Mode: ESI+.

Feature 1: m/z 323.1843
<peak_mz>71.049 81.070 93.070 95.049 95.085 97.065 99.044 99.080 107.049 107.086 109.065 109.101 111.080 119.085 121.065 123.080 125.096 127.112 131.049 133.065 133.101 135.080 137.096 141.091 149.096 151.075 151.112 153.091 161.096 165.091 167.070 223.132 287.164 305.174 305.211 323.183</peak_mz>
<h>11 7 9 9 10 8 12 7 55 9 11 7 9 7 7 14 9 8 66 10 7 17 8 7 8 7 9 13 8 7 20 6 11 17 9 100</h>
<label>"C4H7O+" "C6H9+" "C7H9+" "C6H7O+" "C7H11+" "C6H9O+" "C5H7O2+" "C6H11O+" "C7H7O+" "C8H11+" "C7H9O+" "C8H13+" "C7H11O+" "C9H11+" "C8H9O+" "C8H11O+" "" "C8H15O+" "C9H7O+" "C9H9O+" "C10H13+" "C9H11O+" "C9H13O+" "C8H13O2+" "C10H13O+" "C9H11O2+" "C10H15O+" "C9H13O2+" "C11H13O+" "C10H13O2+" "C9H11O3+" "C13H19O3+" "C18H23O3+ loss of 2 H2O" "C18H25O4+ loss of H2O" "" "C18H27O5+ (precursor)"</label>
Which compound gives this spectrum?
Ion formula C18H27O5+; adduct and structure open. Retention 259 s.

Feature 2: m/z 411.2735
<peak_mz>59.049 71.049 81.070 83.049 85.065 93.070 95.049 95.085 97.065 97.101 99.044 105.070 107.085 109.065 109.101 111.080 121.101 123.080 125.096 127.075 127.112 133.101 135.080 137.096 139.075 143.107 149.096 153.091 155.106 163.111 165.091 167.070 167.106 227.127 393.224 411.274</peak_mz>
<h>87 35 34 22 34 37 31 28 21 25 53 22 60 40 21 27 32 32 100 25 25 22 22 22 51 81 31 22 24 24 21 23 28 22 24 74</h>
<label>"C3H7O+" "C4H7O+" "C6H9+" "C5H7O+" "C5H9O+" "C7H9+" "C6H7O+" "C7H11+" "C6H9O+" "C7H13+" "C5H7O2+" "C8H9+" "C8H11+" "C7H9O+" "C8H13+" "C7H11O+" "" "C8H11O+" "" "C7H11O2+" "C8H15O+" "C10H13+" "C9H11O+" "C9H13O+" "C8H11O2+" "C8H15O2+" "C10H13O+" "C9H13O2+" "C9H15O2+" "C11H15O+" "C10H13O2+" "C9H11O3+" "C10H15O2+" "C12H19O4+" "" "C23H39O6+ (precursor)"</label>
Annotation?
Ion formula C23H39O6+; adduct and structure open. Retention 255 s.

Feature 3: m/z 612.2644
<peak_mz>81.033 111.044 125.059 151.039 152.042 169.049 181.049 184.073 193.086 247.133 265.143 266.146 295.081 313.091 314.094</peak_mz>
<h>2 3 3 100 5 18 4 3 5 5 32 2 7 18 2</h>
<label>"" "" "" "C8H7O3+" "" "C8H9O4+" "" "" "C11H13O3+" "C15H19O3+" "C15H21O4+" "" "C14H15O7+" "C14H17O8+" ""</label>
What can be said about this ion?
Likely formula C29H38O13 ([M+NH4]+, ion C29H42NO13+). Retention 227 s.
Candidates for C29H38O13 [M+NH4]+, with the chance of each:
0.44 COc1cc(C(=O)OCC2OC(OC3CC4(C)COC(C)(C3)C4(O)C=CC(C)=CC(=O)O)C(O)C(O)C2O)ccc1O
0.56 other

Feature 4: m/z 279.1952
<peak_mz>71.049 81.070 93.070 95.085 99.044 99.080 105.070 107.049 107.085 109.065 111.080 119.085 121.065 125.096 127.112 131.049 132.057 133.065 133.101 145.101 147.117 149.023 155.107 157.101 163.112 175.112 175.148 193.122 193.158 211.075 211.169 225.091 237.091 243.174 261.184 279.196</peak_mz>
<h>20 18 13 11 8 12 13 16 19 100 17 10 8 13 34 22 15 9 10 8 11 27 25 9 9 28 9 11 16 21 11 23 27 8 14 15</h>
<label>"C4H7O+" "C6H9+" "C7H9+" "C7H11+" "C5H7O2+" "C6H11O+" "C8H9+" "C7H7O+" "C8H11+" "C7H9O+" "C7H11O+" "C9H11+" "C8H9O+" "" "C8H15O+" "C9H7O+" "C9H8O+•" "C9H9O+" "C10H13+" "C11H13+" "C11H15+" "" "C9H15O2+" "" "C11H15O+" "C12H15O+" "C13H19+" "C12H17O2+ loss of C5H10O" "C13H21O+ loss of C4H6O2" "" "C13H23O2+ loss of C4H4O" "" "" "C17H23O+ loss of 2 H2O" "C17H25O2+ loss of H2O" "C17H27O3+ (precursor)"</label>
What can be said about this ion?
Ion formula C17H27O3+; adduct and structure open. Retention 248 s.

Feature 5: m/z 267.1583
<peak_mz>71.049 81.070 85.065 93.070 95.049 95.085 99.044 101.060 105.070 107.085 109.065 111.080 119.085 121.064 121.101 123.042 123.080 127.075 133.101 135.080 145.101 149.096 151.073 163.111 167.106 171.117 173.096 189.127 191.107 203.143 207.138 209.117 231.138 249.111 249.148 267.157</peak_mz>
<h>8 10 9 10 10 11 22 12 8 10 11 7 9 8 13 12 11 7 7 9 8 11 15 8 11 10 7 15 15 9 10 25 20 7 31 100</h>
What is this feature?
Unknown. Retention 238 s.

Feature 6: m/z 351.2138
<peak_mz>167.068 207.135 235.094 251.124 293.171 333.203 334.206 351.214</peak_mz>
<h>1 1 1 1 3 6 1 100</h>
<label>"C7H12NaO3+" "C11H20NaO2+" "C11H16NaO4+" "C12H20NaO4+" "C15H26NaO4+ loss of C3H6O" "C18H30NaO4+ loss of H2O" "" "C18H32NaO5+ (precursor)"</label>
Annotation?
Likely formula C18H32O5 ([M+Na]+, ion C18H32NaO5+). Retention 226 s.

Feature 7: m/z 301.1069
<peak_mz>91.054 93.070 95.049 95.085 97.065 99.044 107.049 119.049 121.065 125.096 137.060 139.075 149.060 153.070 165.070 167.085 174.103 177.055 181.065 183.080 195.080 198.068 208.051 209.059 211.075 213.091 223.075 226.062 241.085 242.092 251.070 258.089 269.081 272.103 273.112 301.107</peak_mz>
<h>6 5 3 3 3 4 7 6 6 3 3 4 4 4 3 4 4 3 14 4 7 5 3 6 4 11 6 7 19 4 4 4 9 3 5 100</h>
<label>"C7H7+" "C7H9+" "C6H7O+" "C7H11+" "C6H9O+" "C5H7O2+" "C7H7O+" "C8H7O+" "C8H9O+" "" "C8H9O2+" "C8H11O2+" "C9H9O2+" "C12H9+" "C13H9+" "C13H11+" "C12H14O+•" "C10H9O3+" "C13H9O+" "C13H11O+" "C14H11O+" "C13H10O2+•" "C14H8O2+•" "C14H9O2+ loss of C3H8O3" "C14H11O2+ loss of C3H6O3" "C14H13O2+ loss of C3H4O3" "C15H11O2+ loss of C2H6O3" "C14H10O3+•" "C15H13O3+ loss of C2H4O2" "" "C16H11O3+ loss of CH6O2" "C15H14O4+•" "C16H13O4+ loss of CH4O" "C16H16O4+•" "C16H17O4+ loss of CO" "C17H17O5+ (precursor)"</label>
Best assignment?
Likely formula C17H16O5 ([M+H]+, ion C17H17O5+). Retention 250 s.

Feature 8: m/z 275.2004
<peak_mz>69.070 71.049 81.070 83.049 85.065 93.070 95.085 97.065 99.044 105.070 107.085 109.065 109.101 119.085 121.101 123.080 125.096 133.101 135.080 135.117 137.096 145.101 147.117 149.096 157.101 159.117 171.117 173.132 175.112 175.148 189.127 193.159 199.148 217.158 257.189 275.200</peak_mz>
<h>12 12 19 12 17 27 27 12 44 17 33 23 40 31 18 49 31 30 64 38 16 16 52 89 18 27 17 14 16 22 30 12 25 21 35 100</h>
<label>"C5H9+" "C4H7O+" "C6H9+" "C5H7O+" "C5H9O+" "C7H9+" "C7H11+" "C6H9O+" "C5H7O2+" "C8H9+" "C8H11+" "C7H9O+" "C8H13+" "C9H11+" "" "C8H11O+" "" "C10H13+" "C9H11O+" "C10H15+" "C9H13O+" "C11H13+" "C11H15+" "C10H13O+" "C12H13+" "C12H15+" "C13H15+" "C13H17+" "C12H15O+" "C13H19+" "C13H17O+ loss of C5H10O" "C13H21O+ loss of C5H6O" "C15H19+ loss of C3H8O2" "C15H21O+ loss of C3H6O" "C18H25O+ loss of H2O" "C18H27O2+ (precursor)"</label>
Best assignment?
Ion formula C18H27O2+; adduct and structure open. Retention 230 s.

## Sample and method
Source given for the study: built environment
MS platform: Q Exactive
Study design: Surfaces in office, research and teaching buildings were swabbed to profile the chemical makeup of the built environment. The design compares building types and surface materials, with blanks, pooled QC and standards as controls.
Method: C18 positive ESI Q Exactive Plus
Extract: 50% ethanol
Study: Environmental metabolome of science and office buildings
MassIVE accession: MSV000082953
